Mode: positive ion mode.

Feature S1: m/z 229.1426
155.107, 100 [C9H15O2+ loss of C3H6O2] | 95.085, 83 [C7H11+ loss of C5H10O4] | 109.101, 42 [C8H13+ loss of C4H8O4] | 137.096, 40 [C9H13O+ loss of C3H8O3] | 229.143, 40 [C12H21O4+ precursor] | 119.085, 28 [C9H11+ loss of C3H10O4] | 164.984, 28 | 93.070, 17 [C7H9+ loss of C5H12O4]
85.028, 15 [C4H5O2+ loss of C8H16O2] | 209.060, 14 | 57.034, 11 [C3H5O+ loss of C9H16O3] | 188.000, 10 | 113.060, 9 [C6H9O2+ loss of C6H12O2] | 67.054, 8 [C5H7+ loss of C7H14O4] | 55.055, 8 [C4H7+ loss of C8H14O4] | 113.964, 7
115.087, 7 | 101.060, 6 [C5H9O2+ loss of C7H12O2] | 71.049, 6 [C4H7O+ loss of C8H14O3] | 69.034, 5 [C4H5O+ loss of C8H16O3] | 99.044, 5 [C5H7O2+ loss of C7H14O2] | 91.054, 4 [C7H7+ loss of C5H14O4] | 127.112, 4 | 99.080, 3
69.070, 3 | 131.974, 3 | 199.007, 3 | 81.070, 2
Annotation: Likely formula C12H20O4 ([M+H]+, ion C12H21O4+). Estimated probability 0.94. Elutes at 4.7 min.

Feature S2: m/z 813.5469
353.247, 100 [C24H33O2+] | 371.258, 46 [C24H35O3+] | 307.242, 26 [C23H31+] | 325.252, 24 [C23H33O+] | 335.236, 21 [C24H31O+] | 389.270, 19 | 243.138, 11 [C16H19O2+] | 213.164, 10 [C16H21+]
317.228, 3 | 271.168, 3 | 231.174, 3 | 369.804, 3 | 669.803, 2 | 629.244, 2 | 429.307, 2 | 534.427, 2
Annotation: Composition C48H77O10+; not identified further. Class: Steroids and steroid derivatives. Estimated probability 1.00. Elutes at 4.7 min.
Chance of each structure for C24H38O5 [2M+H]+: 7-Ketodeoxycholic acid, CC(CCC(=O)O)C1CCC2C3C(=O)CC4CC(O)CCC4(C)C3CC(O)C12C 0.30; not listed 0.70

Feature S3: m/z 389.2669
353.246, 100 [C24H33O2+ loss of 2 H2O] | 335.236, 76 [C24H31O+ loss of 3 H2O] | 371.257, 49 [C24H35O3+ loss of H2O] | 317.226, 35 [C24H29+ loss of H8O4] | 227.143, 22 [C16H19O+ loss of C8H18O3] | 211.148, 22 [C16H19+ loss of C8H18O4] | 336.240, 21 | 126.022, 18
229.158, 18 [C16H21O+ loss of C8H16O3] | 209.133, 17 [C16H17+ loss of C8H20O4] | 145.101, 17 [C11H13+] | 159.117, 16 [C12H15+] | 247.169, 16 [C16H23O2+ loss of C8H14O2] | 261.185, 15 [C17H25O2+ loss of C7H12O2] | 225.164, 14 [C17H21+ loss of C7H16O4] | 235.148, 14
197.132, 14 [C15H17+ loss of C9H20O4] | 95.085, 13 [C7H11+] | 253.158, 13 | 389.268, 13 [C24H37O4+ precursor] | 157.101, 12 [C12H13+] | 133.101, 12 [C10H13+] | 107.086, 12 [C8H11+] | 213.164, 12 [C16H21+ loss of C8H16O4]
199.148, 12 [C15H19+ loss of C9H18O4] | 119.085, 11 [C9H11+] | 307.241, 11 [C23H31+ loss of CH6O4] | 185.132, 11 [C14H17+] | 121.101, 10 [C9H13+] | 109.102, 10 [C8H13+] | 354.250, 10 | 245.153, 10 [C16H21O2+ loss of C8H16O2]
175.112, 10 [C12H15O+] | 147.117, 9 [C11H15+] | 243.139, 9 [C16H19O2+ loss of C8H18O2] | 318.230, 9
Annotation: Composition C24H37O4+; not identified further. Class: Steroids and steroid derivatives. Estimated probability 1.00. Elutes at 4.7 min.

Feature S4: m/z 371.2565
371.258, 100 [C24H35O3+ precursor] | 353.247, 89 [C24H33O2+ loss of H2O] | 335.236, 35 [C24H31O+ loss of 2 H2O] | 202.084, 32 | 101.060, 14 [C5H9O2+] | 197.133, 14 [C15H17+ loss of C9H18O3] | 159.117, 11 [C12H15+] | 145.101, 11 [C11H13+]
129.054, 11 [C6H9O3+] | 339.132, 11 | 211.148, 10 [C16H19+ loss of C8H16O3] | 229.159, 10 [C16H21O+ loss of C8H14O2] | 95.086, 9 [C7H11+] | 245.153, 9 [C16H21O2+ loss of C8H14O] | 157.101, 9 [C12H13+] | 148.004, 9
215.143, 9 [C15H19O+ loss of C9H16O2] | 259.170, 9 [C17H23O2+ loss of C7H12O] | 225.164, 8 [C17H21+ loss of C7H14O3] | 147.117, 8 [C11H15+] | 317.226, 8 [C24H29+ loss of 3 H2O] | 121.102, 7 [C9H13+] | 111.044, 7 [C6H7O2+] | 107.085, 7 [C8H11+]
109.101, 7 [C8H13+] | 243.175, 7 [C17H23O+ loss of C7H12O2] | 227.143, 6 [C16H19O+ loss of C8H16O2] | 199.147, 6 [C15H19+ loss of C9H16O3] | 253.196, 6 | 307.243, 6 | 143.085, 6 [C11H11+] | 171.117, 6 [C13H15+]
173.133, 6 [C13H17+ loss of C11H18O3] | 185.133, 6 [C14H17+ loss of C10H18O3] | 81.070, 6 [C6H9+] | 213.163, 6 [C16H21+ loss of C8H14O3]
Annotation: Composition C24H35O3+; not identified further. Class: Steroids and steroid derivatives. Estimated probability 1.00. Elutes at 4.7 min.

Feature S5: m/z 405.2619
369.242, 100 [C24H33O3+ loss of 2 H2O] | 351.231, 51 [C24H31O2+ loss of 3 H2O] | 341.247, 43 [C23H33O2+ loss of CH2O2 + H2O] | 323.236, 42 [C23H31O+ loss of CH6O4] | 387.252, 20 [C24H35O4+ loss of H2O] | 333.221, 18 [C24H29O+ loss of H8O4] | 305.225, 13 [C23H29+ loss of CH8O5] | 243.138, 8 [C16H19O2+ loss of C8H18O3]
159.117, 6 [C12H15+] | 107.085, 6 [C8H11+] | 295.205, 6 | 147.117, 5 [C11H15+] | 145.101, 5 [C11H13+] | 163.112, 5 [C11H15O+] | 209.132, 4 [C16H17+ loss of C8H20O5] | 181.122, 4
197.132, 4 [C15H17+] | 315.210, 4 | 223.148, 4 | 161.132, 3 [C12H17+] | 95.085, 3 [C7H11+] | 229.158, 3 [C16H21O+ loss of C8H16O4] | 225.127, 3 | 211.148, 3 [C16H19+ loss of C8H18O5]
215.143, 3 [C15H19O+ loss of C9H18O4] | 269.153, 3 | 149.096, 3 [C10H13O+] | 311.200, 3 [C21H27O2+ loss of C3H10O3] | 157.101, 3 [C12H13+] | 99.044, 3 | 227.142, 3 [C16H19O+ loss of C8H18O4] | 121.101, 3 [C9H13+]
133.101, 3 [C10H13+] | 343.226, 3 | 109.101, 3 [C8H13+] | 119.086, 3 [C9H11+]
Annotation: [M+H]+, C24H36O5, O=C1CC2C(C(=O)CC3CC(O)CCC32C)C2CCC(C(C)CCC(=O)O)C12C, 3a-7,12-diketo-cholanic-acid [level 2]. Elutes at 4.8 min.

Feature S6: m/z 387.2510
369.242, 100 [C24H33O3+ loss of H2O] | 351.231, 95 [C24H31O2+ loss of 2 H2O] | 323.237, 48 [C23H31O+ loss of CH2O2 + H2O] | 333.221, 48 [C24H29O+ loss of 3 H2O] | 387.252, 32 [C24H35O4+ precursor] | 341.248, 24 [C23H33O2+ loss of CH2O2] | 305.225, 20 | 243.138, 17 [C16H19O2+ loss of C8H16O2]
225.128, 16 [C16H17O+ loss of C8H18O3] | 343.226, 14 | 325.216, 12 [C22H29O2+ loss of C2H6O2] | 315.210, 10 | 85.028, 10 | 209.132, 10 [C16H17+ loss of C8H18O4] | 159.116, 9 [C12H15+] | 147.117, 9 [C11H15+]
307.206, 9 [C22H27O+ loss of C2H8O3] | 197.132, 9 [C15H17+ loss of C9H18O4] | 145.101, 8 [C11H13+] | 223.148, 8 [C17H19+ loss of C7H16O4] | 163.112, 8 [C11H15O+] | 95.086, 8 [C7H11+] | 269.152, 7 | 251.179, 7 [C19H23+ loss of C5H12O4]
211.148, 7 [C16H19+ loss of C8H16O4] | 227.144, 7 [C16H19O+ loss of C8H16O3] | 107.085, 7 [C8H11+] | 241.159, 7 [C17H21O+ loss of C7H14O3] | 291.174, 7 [C21H23O+ loss of C3H12O3] | 187.112, 7 | 93.070, 6 [C7H9+] | 161.132, 6 [C12H17+]
189.128, 6 | 109.101, 6 [C8H13+] | 199.148, 6 [C15H19+ loss of C9H16O4] | 157.101, 6 [C12H13+]
Annotation: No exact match. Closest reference: Dehydrocholic acid, CC(CCC(=O)O)C1CCC2C3C(=O)CC4CC(=O)CCC4(C)C3CC(=O)C12C ([M+H-H2O]+ 385.2373), shifted by +2.0157 (+H2). That gives C24H35O4+. Most simply two more hydrogens (a reduced form), position undetermined. Treat the relationship as a lead only. May be an in-source fragment of S5. Elutes at 4.8 min.

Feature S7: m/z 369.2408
369.242, 100 [C24H33O3+ precursor] | 351.231, 67 [C24H31O2+ loss of H2O] | 333.221, 29 [C24H29O+ loss of 2 H2O] | 323.236, 20 [C23H31O+ loss of CH2O2] | 337.115, 11 | 305.142, 10 | 305.224, 8 | 243.138, 8 [C16H19O2+ loss of C8H14O]
315.210, 8 [C24H27+ loss of 3 H2O] | 327.077, 8 | 225.128, 8 [C16H17O+ loss of C8H16O2] | 209.132, 7 [C16H17+ loss of C8H16O3] | 211.147, 6 [C16H19+ loss of C8H14O3] | 309.184, 6 [C21H25O2+ loss of C3H8O] | 251.179, 5 [C19H23+ loss of C5H10O3] | 295.204, 5
223.148, 5 [C17H19+ loss of C7H14O3] | 237.163, 5 | 133.101, 5 [C10H13+] | 323.152, 4 | 93.070, 4 [C7H9+] | 157.101, 4 [C12H13+] | 95.085, 4 [C7H11+] | 107.085, 4 [C8H11+]
295.168, 4 | 159.116, 4 [C12H15+] | 197.133, 4 [C15H17+ loss of C9H16O3] | 119.085, 4 [C9H11+] | 147.117, 4 [C11H15+] | 145.101, 4 [C11H13+] | 251.144, 4 | 291.175, 3 [C21H23O+ loss of C3H10O2]
227.142, 2 [C16H19O+ loss of C8H14O2] | 183.117, 2 [C14H15+ loss of C10H18O3] | 175.111, 2 | 269.154, 2
Annotation: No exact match. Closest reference: Dehydrocholic acid, CC(CCC(=O)O)C1CCC2C3C(=O)CC4CC(=O)CCC4(C)C3CC(=O)C12C ([M+H-H2O]+ 385.2373), shifted by -15.9949 (-O). Ion formula C24H33O3+. The formula is firmer than the structure. May be an in-source fragment of S5. Elutes at 4.8 min.

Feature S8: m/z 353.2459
353.248, 100 [C24H33O2+ precursor] | 335.236, 27 [C24H31O+ loss of H2O] | 229.158, 12 [C16H21O+ loss of C8H12O] | 211.148, 11 [C16H19+ loss of C8H14O2] | 317.226, 10 [C24H29+ loss of 2 H2O] | 159.117, 9 [C12H15+ loss of C12H18O2] | 197.132, 7 [C15H17+ loss of C9H16O2] | 271.169, 7 [C18H23O2+ loss of C6H10]
227.142, 7 [C16H19O+ loss of C8H14O] | 157.101, 6 [C12H13+ loss of C12H20O2] | 225.163, 6 [C17H21+ loss of C7H12O2] | 253.159, 6 [C18H21O+ loss of C6H12O] | 209.132, 6 [C16H17+ loss of C8H16O2] | 145.101, 5 [C11H13+] | 235.148, 5 [C18H19+ loss of C6H14O2] | 95.085, 5 [C7H11+]
243.137, 5 [C16H19O2+ loss of C8H14] | 259.168, 4 [C17H23O2+ loss of C7H10] | 171.117, 4 [C13H15+ loss of C11H18O2] | 107.086, 4 [C8H11+] | 199.148, 4 [C15H19+ loss of C9H14O2] | 223.148, 4 [C17H19+ loss of C7H14O2] | 253.195, 4 [C19H25+ loss of C5H8O2] | 185.132, 4 [C14H17+ loss of C10H16O2]
169.101, 4 [C13H13+ loss of C11H20O2] | 173.132, 4 [C13H17+ loss of C11H16O2] | 245.154, 4 [C16H21O2+ loss of C8H12] | 81.070, 4 [C6H9+] | 252.187, 3 [C19H24+•] | 131.086, 3 [C10H11+] | 137.096, 3 [C9H13O+] | 297.185, 3 [C20H25O2+ loss of C4H8]
143.085, 3 [C11H11+] | 307.240, 3 | 109.101, 3 [C8H13+] | 93.070, 3 [C7H9+]
Annotation: Composition C24H33O2+; not identified further. Possibly formed in the source. Estimated probability 1.00. Elutes at 4.9 min.

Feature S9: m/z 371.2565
371.257, 100 [C24H35O3+ precursor] | 353.247, 78 [C24H33O2+ loss of H2O] | 335.236, 34 [C24H31O+ loss of 2 H2O] | 229.158, 20 [C16H21O+ loss of C8H14O2] | 261.185, 11 [C17H25O2+ loss of C7H10O] | 227.143, 11 [C16H19O+ loss of C8H16O2] | 111.080, 8 [C7H11O+] | 317.226, 8 [C24H29+ loss of 3 H2O]
211.148, 8 [C16H19+ loss of C8H16O3] | 159.117, 7 [C12H15+] | 245.153, 5 [C16H21O2+ loss of C8H14O] | 243.174, 5 [C17H23O+ loss of C7H12O2] | 157.101, 5 [C12H13+] | 241.158, 5 [C17H21O+ loss of C7H14O2] | 213.164, 5 [C16H21+ loss of C8H14O3] | 137.096, 4 [C9H13O+]
107.086, 4 [C8H11+] | 283.205, 4 [C20H27O+ loss of C4H8O2] | 225.163, 4 [C17H21+ loss of C7H14O3] | 209.132, 4 [C16H17+ loss of C8H18O3] | 197.133, 4 [C15H17+ loss of C9H18O3] | 145.101, 4 [C11H13+] | 185.133, 4 [C14H17+ loss of C10H18O3] | 259.170, 4
199.148, 4 [C15H19+ loss of C9H16O3] | 325.252, 4 [C23H33O+ loss of CH2O2] | 93.070, 3 [C7H9+] | 175.112, 3 [C12H15O+ loss of C12H20O2] | 173.133, 3 [C13H17+ loss of C11H18O3] | 171.116, 3 [C13H15+] | 307.242, 3 [C23H31+ loss of CH2O2 + H2O] | 121.101, 3 [C9H13+]
119.085, 3 | 95.085, 3 | 311.200, 3 | 277.195, 3
Annotation: Composition C24H35O3+; not identified further. Estimated probability 1.00. Elutes at 4.9 min.

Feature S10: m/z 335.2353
335.236, 100 [C24H31O+ precursor] | 317.226, 22 [C24H29+ loss of H2O] | 211.148, 15 [C16H19+ loss of C8H12O] | 209.133, 8 [C16H17+ loss of C8H14O] | 260.135, 8 | 227.143, 7 [C16H19O+ loss of C8H12] | 223.148, 7 [C17H19+ loss of C7H12O] | 277.195, 6 [C21H25+ loss of C3H6O]
159.117, 6 [C12H15+ loss of C12H16O] | 95.085, 5 [C7H11+] | 126.022, 5 | 279.174, 5 [C20H23O+ loss of C4H8] | 253.158, 5 [C18H21O+ loss of C6H10] | 225.164, 4 [C17H21+ loss of C7H10O] | 293.190, 4 [C21H25O+ loss of C3H6] | 235.148, 4 [C18H19+ loss of C6H12O]
269.140, 4 | 119.086, 4 [C9H11+] | 121.101, 4 [C9H13+] | 107.086, 4 [C8H11+] | 261.163, 4 [C20H21+ loss of C4H10O] | 265.195, 4 [C20H25+ loss of C4H6O] | 275.178, 3 [C21H23+ loss of C3H8O] | 145.101, 3 [C11H13+ loss of C13H18O]
81.070, 3 [C6H9+] | 157.101, 3 [C12H13+ loss of C12H18O] | 105.070, 3 [C8H9+] | 93.070, 3 [C7H9+] | 185.132, 3 [C14H17+ loss of C10H14O] | 173.132, 3 [C13H17+ loss of C11H14O] | 169.101, 3 [C13H13+ loss of C11H18O] | 123.080, 3 [C8H11O+]
221.133, 3 [C17H17+ loss of C7H14O] | 197.133, 3 [C15H17+ loss of C9H14O] | 171.117, 3 [C13H15+ loss of C11H16O] | 251.130, 3
Annotation: Ion formula probably C24H31O+. Estimated probability 0.52. Elutes at 4.9 min.

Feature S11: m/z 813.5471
371.258, 100 [C24H35O3+] | 353.247, 88 [C24H33O2+] | 389.268, 31 [C24H37O4+] | 335.236, 27 [C24H31O+] | 229.159, 9 [C16H21O+] | 317.226, 8 [C24H29+] | 283.205, 3 | 227.144, 3
245.155, 2 | 211.148, 2
Annotation: Composition C48H77O10+; not identified further. Estimated probability 1.00. Elutes at 4.9 min.

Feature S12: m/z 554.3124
246.079, 100 [C10H16NO4S+] | 251.179, 83 [C19H23+] | 126.022, 71 [C2H8NO3S+] | 319.242, 70 | 500.279, 56 [C26H44O7S+•] | 375.267, 41 [C27H35O+ loss of C2H13NO6S] | 393.277, 29 | 347.274, 28 [C26H35+]
236.059, 27 [C8H14NO5S+] | 267.174, 22 [C19H23O+] | 253.194, 21 [C19H25+] | 518.294, 20 [C29H44NO5S+ loss of 2 H2O] | 122.027, 12 | 145.101, 12 [C11H13+] | 239.179, 12 [C18H23+] | 159.117, 12 [C12H15+]
279.211, 11 [C21H27+] | 265.195, 11 [C20H25+] | 157.101, 10 [C12H13+] | 337.252, 10 [C24H33O+] | 213.163, 10 [C16H21+] | 169.102, 9 [C13H13+] | 171.117, 9 [C13H15+] | 211.148, 9 [C16H19+]
225.163, 9 [C17H21+] | 135.117, 9 [C10H15+] | 462.199, 8 | 379.296, 8 | 147.117, 7 [C11H15+] | 201.164, 7 [C15H21+] | 295.241, 7 | 255.209, 7
227.179, 7 [C17H23+] | 281.226, 7 [C21H29+] | 248.094, 7 | 95.085, 7
Annotation: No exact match. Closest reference: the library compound, CC(CCC(O)C(C)C(=O)NCCS(=O)(=O)O)C1CCC2C3C(O)CC4CC(O)CCC4(C)C3CC(O)C12C ([M+H-H2O]+ 556.3303), shifted by -2.0157 (-H2). Ion formula C29H48NO7S+. Treat the relationship as a lead only. Elutes at 4.9 min.

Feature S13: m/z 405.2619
351.231, 100 [C24H31O2+ loss of 3 H2O] | 369.242, 54 [C24H33O3+ loss of 2 H2O] | 323.236, 52 [C23H31O+ loss of CH6O4] | 305.226, 49 [C23H29+ loss of CH8O5] | 333.220, 26 | 243.137, 15 [C16H19O2+ loss of C8H18O3] | 195.117, 12 [C15H15+] | 387.252, 11 [C24H35O4+ loss of H2O]
159.117, 9 [C12H15+] | 197.133, 8 [C15H17+] | 223.148, 8 | 269.153, 8 | 209.132, 7 [C16H17+ loss of C8H20O5] | 211.148, 7 [C16H19+ loss of C8H18O5] | 309.184, 7 [C21H25O2+ loss of C3H12O3] | 147.117, 7 [C11H15+]
95.085, 6 [C7H11+] | 341.246, 6 | 199.148, 6 [C15H19+] | 185.132, 6 [C14H17+] | 241.122, 5 | 107.085, 5 [C8H11+] | 259.132, 4 | 145.101, 4 [C11H13+]
257.154, 4 [C17H21O2+ loss of C7H16O3] | 183.117, 4 [C14H15+] | 229.159, 4 [C16H21O+ loss of C8H16O4] | 315.210, 4 | 255.138, 4 | 121.101, 4 [C9H13+] | 109.101, 4 [C8H13+] | 93.070, 3 [C7H9+]
161.133, 3 [C12H17+] | 215.143, 3 [C15H19O+ loss of C9H18O4] | 251.142, 3 | 237.164, 3
Annotation: Neutral formula C24H36O5 ([M+H]+); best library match 3a-7,12-diketo-cholanic-acid, SMILES CC(CCC(=O)O)C1CCC2C3C(=O)CC4CC(O)CCC4(C)C3CC(=O)C12C. Elutes at 5.0 min.

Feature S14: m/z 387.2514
351.231, 100 [C24H31O2+ loss of 2 H2O] | 369.242, 82 [C24H33O3+ loss of H2O] | 305.226, 78 [C23H29+ loss of CH6O4] | 323.237, 49 [C23H31O+ loss of CH2O2 + H2O] | 333.220, 47 [C24H29O+ loss of 3 H2O] | 243.138, 34 [C16H19O2+ loss of C8H16O2] | 197.132, 22 [C15H17+ loss of C9H18O4] | 387.253, 21 [C24H35O4+ precursor]
195.117, 20 [C15H15+ loss of C9H20O4] | 223.148, 18 [C17H19+ loss of C7H16O4] | 147.117, 17 [C11H15+] | 159.117, 17 [C12H15+] | 95.086, 17 [C7H11+] | 209.132, 16 [C16H17+ loss of C8H18O4] | 309.184, 15 [C21H25O2+ loss of C3H10O2] | 315.211, 14 [C24H27+ loss of H8O4]
269.153, 13 [C18H21O2+ loss of C6H14O2] | 185.132, 13 [C14H17+] | 145.101, 12 [C11H13+] | 199.148, 12 [C15H19+ loss of C9H16O4] | 241.121, 11 [C16H17O2+ loss of C8H18O2] | 109.102, 11 [C8H13+] | 211.147, 11 [C16H19+ loss of C8H16O4] | 163.111, 11 [C11H15O+]
251.179, 11 [C19H23+ loss of C5H12O4] | 311.200, 10 [C21H27O2+ loss of C3H8O2] | 291.174, 10 [C21H23O+ loss of C3H12O3] | 107.085, 10 [C8H11+] | 93.070, 10 [C7H9+] | 183.117, 10 [C14H15+] | 171.117, 9 [C13H15+] | 126.022, 8
81.070, 8 [C6H9+] | 229.159, 8 [C16H21O+ loss of C8H14O3] | 227.142, 8 [C16H19O+ loss of C8H16O3] | 225.127, 8 [C16H17O+ loss of C8H18O3]
Annotation: Composition C24H35O4+; not identified further. Estimated probability 1.00. Elutes at 5.0 min.

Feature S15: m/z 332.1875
126.022, 100 [C2H8NO3S+] | 189.164, 14 [C14H21+ loss of C2H9NO4S] | 95.085, 14 [C7H11+] | 81.070, 13 [C6H9+] | 109.101, 13 [C8H13+] | 207.174, 9 [C14H23O+ loss of C2H7NO3S] | 67.054, 9 [C5H7+] | 133.101, 8 [C10H13+ loss of C6H17NO4S]
123.117, 8 [C9H15+] | 119.086, 7 [C9H11+] | 69.070, 5 [C5H9+] | 107.085, 5 [C8H11+] | 147.116, 4 [C11H15+ loss of C5H15NO4S] | 121.101, 4 [C9H13+] | 83.085, 4 [C6H11+] | 93.070, 4 [C7H9+]
332.188, 4 [C16H30NO4S+ precursor] | 163.148, 3 [C12H19+ loss of C4H11NO4S] | 105.070, 3 [C8H9+] | 161.133, 3 [C12H17+ loss of C4H13NO4S] | 91.054, 3 [C7H7+] | 108.011, 3 [C2H6NO2S+] | 97.101, 3 [C7H13+] | 55.055, 2 [C4H7+]
165.164, 2 | 57.070, 2 [C4H9+]
Annotation: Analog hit: FA 18:2 amide of taurine | [M+H]+ | delta -56.0626 | -C4H8. That gives C16H29NO4S ([M+H]+). Most simply C4H8 fewer (shorter chain), position undetermined. Elutes at 5.0 min.

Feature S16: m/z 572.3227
251.179, 100 [C19H23+] | 500.282, 97 [C29H42NO4S+ loss of H8O4] | 319.241, 89 | 126.022, 72 [C2H8NO3S+] | 236.059, 42 [C8H14NO5S+] | 518.292, 36 [C29H44NO5S+ loss of 3 H2O] | 375.268, 31 [C27H35O+ loss of C2H15NO7S] | 347.272, 29 [C26H35+]
393.278, 20 [C27H37O2+ loss of C2H13NO6S] | 337.252, 20 | 209.132, 14 [C16H17+] | 253.196, 13 [C19H25+] | 159.117, 8 [C12H15+] | 295.243, 7 | 145.101, 7 [C11H13+] | 213.164, 7 [C16H21+]
267.175, 7 [C19H23O+] | 264.090, 6 [C10H18NO5S+] | 392.187, 6 | 500.215, 6 | 265.193, 6 | 169.102, 6 [C13H13+] | 139.075, 6 | 269.190, 5
248.094, 5 [C10H18NO4S+] | 237.163, 5 [C18H21+] | 199.149, 5 [C15H19+] | 279.212, 5 | 185.132, 4 [C14H17+] | 225.164, 4 [C17H21+] | 211.148, 4 [C16H19+] | 466.476, 4
265.160, 4 | 409.468, 4 | 536.306, 4 | 249.162, 3
Annotation: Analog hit: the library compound | CC(CCC(O)C(C)C(=O)NCCS(=O)(=O)O)C1CCC2C3C(O)CC4CC(O)CCC4(C)C3CC(O)C12C | [M+H]+ | delta -2.0157 | -H2. Formula C29H49NO8S, [M+H]+. Treat the relationship as a lead only. Elutes at 5.0 min.

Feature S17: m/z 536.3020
251.179, 100 [C19H23+] | 319.243, 38 | 126.022, 37 [C2H8NO3S+] | 500.279, 27 | 403.320, 22 [C26H43O3+ loss of C3H3NO3S] | 385.310, 20 [C26H41O2+ loss of C3H5NO4S] | 375.270, 17 | 236.058, 16 [C8H14NO5S+]
347.273, 8 [C26H35+ loss of C3H11NO6S] | 295.240, 8 | 337.252, 7 [C24H33O+ loss of C5H13NO5S] | 145.134, 6 | 145.102, 6 [C11H13+] | 365.283, 6 [C26H37O+ loss of C3H9NO5S] | 392.188, 5 [C21H30NO4S+ loss of C8H16O2] | 265.194, 5
237.164, 5 [C18H21+] | 532.678, 5 | 149.012, 5 | 209.132, 5 [C16H17+] | 269.189, 5 [C19H25O+] | 253.195, 5 [C19H25+] | 500.216, 5 | 161.131, 4
227.178, 4 | 239.179, 4 [C18H23+] | 267.175, 4 | 367.300, 4 | 249.164, 4 | 105.070, 4 | 303.835, 4 | 95.086, 4
102.000, 4
Annotation: Composition C29H46NO6S+; not identified further. Estimated probability 0.97. Elutes at 5.0 min.

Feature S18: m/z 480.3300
90.055, 100 [C3H8NO2+] | 426.300, 89 [C27H40NO3+ loss of 3 H2O] | 337.252, 75 [C24H33O+ loss of C3H13NO5] | 319.242, 43 [C24H31+ loss of C3H15NO6] | 172.097, 38 [C8H14NO3+ (piece *C(C)CCC(=O)NC(C)C(=O)O)] | 209.132, 20 [C16H17+] | 227.143, 19 [C16H19O+] | 213.164, 18 [C16H21+]
227.179, 15 [C17H23+] | 408.289, 13 | 128.071, 11 | 199.148, 10 [C15H19+] | 241.195, 9 [C18H25+] | 159.117, 7 [C12H15+] | 293.225, 7 | 295.242, 6
229.158, 5 [C16H21O+] | 444.310, 5 [C27H42NO4+ loss of 2 H2O] | 225.164, 5 [C17H21+] | 147.117, 5 [C11H15+] | 223.147, 4 [C17H19+] | 107.086, 4 [C8H11+] | 154.086, 4 | 161.133, 4 [C12H17+]
72.044, 4 | 212.128, 4 | 237.163, 4 [C18H21+] | 211.148, 4 [C16H19+] | 243.174, 4 [C17H23O+] | 226.143, 4 | 295.206, 3 | 241.159, 3 [C17H21O+]
255.174, 3 [C18H23O+] | 175.148, 3 | 309.257, 3 | 201.163, 3 [C15H21+]
Annotation: [M+H]+, C27H45NO6, CC(NC(=O)CCC(C)C1CCC2C3C(O)CC4CC(O)CCC4(C)C3CC(O)C12C)C(=O)O, Ala-CA [level 2]. Elutes at 5.0 min.

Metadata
Source: Panthera leo
Acquired on: Q Exactive
Study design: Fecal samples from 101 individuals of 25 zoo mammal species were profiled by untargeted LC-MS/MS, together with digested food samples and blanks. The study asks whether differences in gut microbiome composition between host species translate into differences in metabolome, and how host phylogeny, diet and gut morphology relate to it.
Extract: 50% methanol
Material: feces
Method: LC-MS/MS, Q Exactive, DDA
Title: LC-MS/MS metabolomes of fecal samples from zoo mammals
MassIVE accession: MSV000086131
